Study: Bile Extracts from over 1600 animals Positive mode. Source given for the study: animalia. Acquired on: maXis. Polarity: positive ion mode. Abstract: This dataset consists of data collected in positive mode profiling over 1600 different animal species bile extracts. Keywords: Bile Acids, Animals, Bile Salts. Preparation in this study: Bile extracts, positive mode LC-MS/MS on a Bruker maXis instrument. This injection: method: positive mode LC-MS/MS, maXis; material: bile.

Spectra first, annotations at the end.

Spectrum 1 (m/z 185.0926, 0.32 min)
110.0850 : 1000
109.0773 : 710 [C6H9N2+ loss of C2H4O3]
139.0877 : 625 [C7H11N2O+ loss of CH2O2]
185.0919 : 401 [precursor]
111.0931 : 117
95.0606 : 71 [C5H7N2+ loss of C3H6O3]
140.0938 : 55
152.0663 : 41
167.0803 : 39
116.0225 : 36
131.0334 : 36
112.0860 : 34
153.0153 : 33
148.0477 : 32
165.9963 : 30
Spectrum 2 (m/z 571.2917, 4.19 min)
491.3330 : 1000 [C27H48NaO6+ loss of SO3]
473.3223 : 256 [C27H46NaO5+ loss of H2O4S]
492.3357 : 239
415.3215 : 66
474.3288 : 60
493.3395 : 51
416.3168 : 33
533.2220 : 25
569.2419 : 23
551.2360 : 17
492.2490 : 16
397.3034 : 14
492.1848 : 13
253.1957 : 13
509.3397 : 12
417.3229 : 12
455.3161 : 10
Spectrum 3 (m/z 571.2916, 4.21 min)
491.3340 : 1000 [C27H48NaO6+ loss of SO3]
492.3367 : 266
473.3236 : 226 [C27H46NaO5+ loss of H2O4S]
474.3289 : 76
415.3227 : 61 [C24H47O3S+ loss of C3HNaO6]
397.3056 : 34
493.3417 : 33
416.3229 : 29
569.2481 : 25
253.1951 : 19
533.2162 : 19
281.2238 : 11
534.2318 : 10
Spectrum 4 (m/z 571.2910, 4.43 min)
491.3330 : 1000 [C27H48NaO6+ loss of SO3]
492.3377 : 311
473.3221 : 242 [C27H46NaO5+ loss of H2O4S]
474.3254 : 73
493.3421 : 61
415.3172 : 33
569.2449 : 17
492.2326 : 14
416.3254 : 13
533.2266 : 12
475.3323 : 12
Spectrum 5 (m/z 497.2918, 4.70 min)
399.3222 : 1000 [C27H43O2+ loss of H2O4S]
253.1936 : 796 [C19H25+]
381.3121 : 756
281.2249 : 427 [C21H29+]
215.1815 : 384 [C13H27S+]
201.1638 : 327 [C15H21+]
145.1019 : 283 [C11H13+]
400.3292 : 281
161.1347 : 276 [C9H21S+]
271.2037 : 262 [C19H27O+]
255.2109 : 255 [C19H27+]
382.3157 : 250
159.1164 : 243 [C12H15+]
171.1157 : 215 [C13H15+]
213.1627 : 214 [C16H21+]
175.1489 : 200 [C13H19+]
199.1474 : 193 [C15H19+]
109.1023 : 192 [C8H13+]
417.3369 : 181 [C27H45O3+ loss of SO3]
107.0880 : 180
185.1346 : 169 [C11H21S+]
464.2828 : 165
Spectrum 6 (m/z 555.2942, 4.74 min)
475.3380 : 1000 [C27H48NaO5+ loss of SO3]
476.3417 : 321
457.3273 : 303 [C27H46NaO4+ loss of H2O4S]
458.3315 : 90
477.3484 : 47
439.3184 : 24
493.3475 : 24
399.3286 : 19
459.3296 : 15
381.3184 : 12
553.2412 : 12
Spectrum 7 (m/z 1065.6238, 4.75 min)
399.3243 : 1000 [C27H43O2+]
417.3351 : 744
497.2917 : 404
400.3275 : 303
479.2817 : 269
418.3391 : 232
435.3450 : 189 [C27H47O4+]
453.3565 : 152
381.3146 : 146
498.2977 : 128
480.2848 : 85
515.3026 : 65
436.3491 : 60
905.7104 : 59
454.3574 : 55
533.3129 : 55
401.3303 : 42
143.1082 : 37
985.6579 : 36
382.3130 : 35
419.3429 : 35
906.7142 : 34
Spectrum 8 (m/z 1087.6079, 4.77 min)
475.3376 : 1000
457.3292 : 730
555.2972 : 700
417.3346 : 274
476.3424 : 253
399.3258 : 224
458.3322 : 171
556.2944 : 156
497.2845 : 96
1007.6400 : 94 [C54H96NaO13S+ loss of SO3]
557.2974 : 93
439.3154 : 89 [C27H44NaO3+]
435.3478 : 89
400.3292 : 84
418.3390 : 76
1008.6363 : 76
537.2805 : 74
475.2417 : 64
415.3204 : 63
433.3250 : 62 [C25H46NaO4+]
477.3509 : 58
454.3549 : 56
Spectrum 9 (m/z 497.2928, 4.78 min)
399.3239 : 1000 [C27H43O2+ loss of H2O4S]
253.1943 : 517 [C19H25+]
381.3118 : 448
201.1647 : 263 [C15H21+]
215.1798 : 253 [C16H23+]
281.2239 : 241 [C21H29+]
255.2104 : 217 [C19H27+]
400.3237 : 214
171.1192 : 204 [C10H19S+]
145.1008 : 193 [C11H13+]
213.1627 : 186 [C16H21+]
227.1792 : 178 [C17H23+]
173.1316 : 176 [C13H17+]
199.1492 : 173 [C15H19+]
159.1191 : 172 [C9H19S+]
189.1615 : 166
135.1173 : 162 [C10H15+]
254.2014 : 157
283.2430 : 157
161.1362 : 156 [C9H21S+]
187.1501 : 149 [C11H23S+]
241.1925 : 142 [C18H25+]
Spectrum 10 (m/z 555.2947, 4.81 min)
475.3381 : 1000 [C27H48NaO5+ loss of SO3]
457.3283 : 369 [C27H46NaO4+ loss of H2O4S]
476.3420 : 298
458.3337 : 90
439.3148 : 76
477.3450 : 53
440.3154 : 21
459.3331 : 17
399.3238 : 17
493.3510 : 14
Spectrum 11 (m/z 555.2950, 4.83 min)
475.3382 : 1000 [C27H48NaO5+ loss of SO3]
457.3273 : 473 [C27H46NaO4+ loss of H2O4S]
476.3423 : 283
458.3290 : 140
439.3172 : 105 [C24H48NaO3S+ loss of C3O5]
477.3451 : 58
440.3176 : 35
459.3355 : 33
421.3010 : 12
399.3261 : 11
Spectrum 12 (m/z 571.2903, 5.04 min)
491.3349 : 1000 [C27H48NaO6+ loss of SO3]
492.3409 : 253
473.3239 : 246 [C27H46NaO5+ loss of H2O4S]
475.3334 : 83
474.3263 : 72
493.3387 : 43
251.1772 : 38
381.3169 : 34
457.3411 : 34
252.1920 : 31
357.2864 : 31
456.3238 : 28
266.1586 : 27
363.3133 : 24
417.3243 : 23 [C23H45O6+ loss of C4H3NaO3S]
253.1923 : 23
195.1221 : 22
492.2482 : 22
553.2281 : 22
95.0798 : 21
491.2029 : 21
298.1089 : 20
Spectrum 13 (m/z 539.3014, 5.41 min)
441.3329 : 1000 [C27H46NaO3+ loss of H2O4S]
459.3433 : 704 [C27H48NaO4+ loss of SO3]
442.3337 : 272
460.3462 : 185
537.3024 : 140
443.3333 : 50
461.3475 : 42
477.3477 : 25
539.3062 : 15
461.3017 : 14
423.3290 : 12
506.3280 : 11
365.3259 : 11
361.2375 : 10
457.3272 : 10
Spectrum 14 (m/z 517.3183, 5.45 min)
463.2854 : 1000 [C27H43O4S+ loss of 3 H2O]
365.3218 : 835 [C24H45S+ loss of C3H4O7]
383.3275 : 486
213.1662 : 381 [C13H25S+]
464.2922 : 374
366.3206 : 281
159.1181 : 272 [C12H15+]
227.1764 : 255
241.1939 : 240 [C18H25+]
121.1022 : 189 [C9H13+]
161.1286 : 189
215.1758 : 182
253.1938 : 181 [C19H25+]
255.2015 : 180
199.1479 : 175 [C15H19+]
107.0846 : 153 [C8H11+]
384.3275 : 140
173.1344 : 131 [C10H21S+]
187.1513 : 112 [C11H23S+]
147.1158 : 112 [C11H15+]
229.1961 : 103
301.1370 : 102
Spectrum 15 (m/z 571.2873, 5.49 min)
491.3314 : 1000 [C27H48NaO6+ loss of SO3]
473.3211 : 326 [C27H46NaO5+ loss of H2O4S]
492.3322 : 206
493.3252 : 96
148.0048 : 55
327.1804 : 42
474.3240 : 37
489.3091 : 36
137.0615 : 32
195.1137 : 30
123.1136 : 30
395.2635 : 29
233.9559 : 28
319.2612 : 28
555.2303 : 27
319.0559 : 27
417.3016 : 27
174.1019 : 27
305.2150 : 26
443.2428 : 26
453.3360 : 25
272.2177 : 25
Spectrum 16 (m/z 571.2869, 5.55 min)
491.3373 : 1000 [C27H48NaO6+ loss of SO3]
492.3398 : 312
473.3189 : 266 [C27H46NaO5+ loss of H2O4S]
491.2508 : 91
474.3224 : 79
493.3423 : 78
490.2909 : 41
397.2903 : 32
449.2612 : 32
494.3473 : 28
157.0972 : 28
280.1083 : 28
453.2333 : 27
517.1693 : 26
536.2244 : 26
474.2222 : 26
165.0422 : 25
493.2701 : 25
147.1213 : 24
423.0485 : 24
569.2880 : 24
217.1299 : 24
Spectrum 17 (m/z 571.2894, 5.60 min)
491.3336 : 1000 [C27H48NaO6+ loss of SO3]
492.3381 : 330
473.3207 : 199 [C27H46NaO5+ loss of H2O4S]
474.3287 : 128
493.3407 : 73
475.3397 : 72 [C27H48NaO5+ loss of O4S]
397.2241 : 40
214.0169 : 39
136.1239 : 39
188.0396 : 35
126.0266 : 31
147.9706 : 31
473.2059 : 31
537.2521 : 30
142.9411 : 29
255.2115 : 29
180.0596 : 28
452.7969 : 28
458.2417 : 28
214.8992 : 28
455.3021 : 28
Spectrum 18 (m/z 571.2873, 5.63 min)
491.3333 : 1000 [C27H48NaO6+ loss of SO3]
492.3340 : 193
473.3214 : 169 [C27H46NaO5+ loss of H2O4S]
474.3241 : 78
493.3204 : 38
142.9366 : 27
509.3106 : 27
320.1663 : 26
456.3080 : 26
473.2308 : 25
277.2228 : 24
212.9345 : 23
455.3137 : 23
190.9375 : 23
322.1844 : 23
441.2508 : 23
126.0250 : 22
351.2243 : 22
381.3142 : 22
491.1107 : 21
165.0800 : 21
556.2855 : 21
Spectrum 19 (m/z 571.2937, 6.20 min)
491.3317 : 1000 [C27H48NaO6+ loss of SO3]
492.3381 : 241
473.3241 : 232 [C27H46NaO5+ loss of H2O4S]
474.3386 : 106
493.3219 : 78
251.0757 : 64
371.1708 : 61
397.3040 : 60 [C25H42NaO2+ loss of C2H6O7S]
569.3369 : 60
501.3560 : 57
491.1954 : 53
149.1289 : 45
338.9514 : 45
489.2908 : 44 [C25H45O7S+ loss of C2H3NaO2]
Spectrum 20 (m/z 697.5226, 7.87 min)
514.4548 : 1000
638.4488 : 459 [C34H66NNaO6P+ loss of C3H9N]
515.4578 : 325
146.9828 : 232
639.4533 : 211
697.5209 : 156 [precursor]
640.4616 : 81 [C34H68NNaO6P+ loss of C3H7N]
514.3379 : 52
516.4789 : 50
158.9627 : 46
184.0746 : 42
474.4619 : 37
516.4330 : 37
218.9818 : 27
164.9915 : 24
638.2982 : 22
512.4426 : 21
492.4532 : 20
639.3854 : 20
492.4973 : 20
252.2221 : 18
513.7912 : 18

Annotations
1 (185.0926): Ion formula probably C8H13N2O3+.
2 (571.2917): Ion C27H48NaO9S+, likely [M+Na]+ of C27H48O9S; structure open. Likely class: Steroids and steroid derivatives.
Structure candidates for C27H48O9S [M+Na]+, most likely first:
  5beta-scymnol sulfate, CC(CCC(O)C(CO)COS(=O)(=O)O)C1CCC2C3C(O)CC4CC(O)CCC4(C)C3CC(O)C12C 0.30
  not listed 0.70
3 (571.2916): Ion C27H48NaO9S+, likely [M+Na]+ of C27H48O9S; structure open. Likely class: Steroids and steroid derivatives.
Structure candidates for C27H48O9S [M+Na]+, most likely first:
  5beta-scymnol sulfate, CC(CCC(O)C(CO)COS(=O)(=O)O)C1CCC2C3C(O)CC4CC(O)CCC4(C)C3CC(O)C12C 0.30
  not listed 0.70
4 (571.2910): Ion C27H48NaO9S+, likely [M+Na]+ of C27H48O9S; structure open. Likely class: Steroids and steroid derivatives.
Structure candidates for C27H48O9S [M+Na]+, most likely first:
  5beta-scymnol sulfate, CC(CCC(O)C(CO)COS(=O)(=O)O)C1CCC2C3C(O)CC4CC(O)CCC4(C)C3CC(O)C12C 0.30
  not listed 0.70
5 (497.2918): Ion formula C27H45O6S+; adduct and structure open. Likely class: Steroids and steroid derivatives.
6 (555.2942): Ion formula C27H48NaO8S+; adduct and structure open. Likely class: Steroids and steroid derivatives.
7 (1065.6238): Ion formula C54H97O16S2+; adduct and structure open. Likely class: Steroids and steroid derivatives.
Structure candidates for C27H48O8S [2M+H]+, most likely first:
  5b-Cyprinol sulfate, CC(CCCC(CO)COS(=O)(=O)O)C1CCC2C3C(O)CC4CC(O)CCC4(C)C3CC(O)C12C 0.24
  CC(CCCC(CO)COS(=O)(=O)O)C1CCC2C3C(O)CC4CC(O)CCC4(C)C3C(O)CC12C 0.07
  CC(CCCC(C)(O)COS(=O)(=O)O)C1CCC2C3C(O)CC4CC(O)CCC4(C)C3CC(O)C12C 0.03
  not listed 0.66
8 (1087.6079): Ion formula C54H96NaO16S2+; adduct and structure open. Likely class: Steroids and steroid derivatives.
9 (497.2928): Ion formula C27H45O6S+; adduct and structure open. Likely class: Steroids and steroid derivatives.
10 (555.2947): Ion formula C27H48NaO8S+; adduct and structure open. Likely class: Steroids and steroid derivatives.
11 (555.2950): Ion formula C27H48NaO8S+; adduct and structure open. Likely class: Steroids and steroid derivatives.
12 (571.2903): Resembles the [M+Na]+ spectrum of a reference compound (CC(CCCC(C)(O)COS(=O)(=O)O)C1CCC2C3C(O)CC4CC(O)CCC4(C)C3CC(O)C12C, m/z 555.2962); the precursor differs by +O. (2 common, 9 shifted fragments) So [M+Na]+ of C27H48O9S. Treat the relationship as a lead only.
13 (539.3014): Ion C27H48NaO7S+, likely [M+Na]+ of C27H48O7S; structure open. Likely class: Steroids and steroid derivatives.
14 (517.3183): Ion C27H49O7S+, likely [M+H]+ of C27H48O7S; structure open. Likely class: Steroids and steroid derivatives.
Structure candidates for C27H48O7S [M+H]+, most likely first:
  CC(CCCC(C)C1CCC2C3C(O)CC4CC(O)CCC4(C)C3CC(O)C12C)COS(=O)(=O)O (in silico) 0.13
  not listed 0.87
15 (571.2873): Ion C27H48NaO9S+, likely [M+Na]+ of C27H48O9S; structure open. Likely class: Steroids and steroid derivatives.
Structure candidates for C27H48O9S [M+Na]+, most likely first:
  5beta-scymnol sulfate, CC(CCC(O)C(CO)COS(=O)(=O)O)C1CCC2C3C(O)CC4CC(O)CCC4(C)C3CC(O)C12C 0.30
  not listed 0.70
16 (571.2869): Ion C27H48NaO9S+, likely [M+Na]+ of C27H48O9S; structure open. Likely class: Steroids and steroid derivatives.
Structure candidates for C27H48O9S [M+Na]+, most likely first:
  5beta-scymnol sulfate, CC(CCC(O)C(CO)COS(=O)(=O)O)C1CCC2C3C(O)CC4CC(O)CCC4(C)C3CC(O)C12C 0.30
  not listed 0.70
17 (571.2894): Ion C27H48NaO9S+, likely [M+Na]+ of C27H48O9S; structure open. Likely class: Steroids and steroid derivatives.
Structure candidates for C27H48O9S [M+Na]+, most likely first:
  5beta-scymnol sulfate, CC(CCC(O)C(CO)COS(=O)(=O)O)C1CCC2C3C(O)CC4CC(O)CCC4(C)C3CC(O)C12C 0.30
  not listed 0.70
18 (571.2873): Ion C27H48NaO9S+, likely [M+Na]+ of C27H48O9S; structure open. Likely class: Steroids and steroid derivatives.
Structure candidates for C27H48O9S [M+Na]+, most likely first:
  5beta-scymnol sulfate, CC(CCC(O)C(CO)COS(=O)(=O)O)C1CCC2C3C(O)CC4CC(O)CCC4(C)C3CC(O)C12C 0.30
  not listed 0.70
19 (571.2937): Ion C27H48NaO9S+, likely [M+Na]+ of C27H48O9S; structure open. Likely class: Steroids and steroid derivatives.
Structure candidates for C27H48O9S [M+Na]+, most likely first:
  5beta-scymnol sulfate, CC(CCC(O)C(CO)COS(=O)(=O)O)C1CCC2C3C(O)CC4CC(O)CCC4(C)C3CC(O)C12C 0.30
  not listed 0.70
20 (697.5226): Ion C37H75N2NaO6P+, likely [M+Na]+ of C37H75N2O6P; structure open.
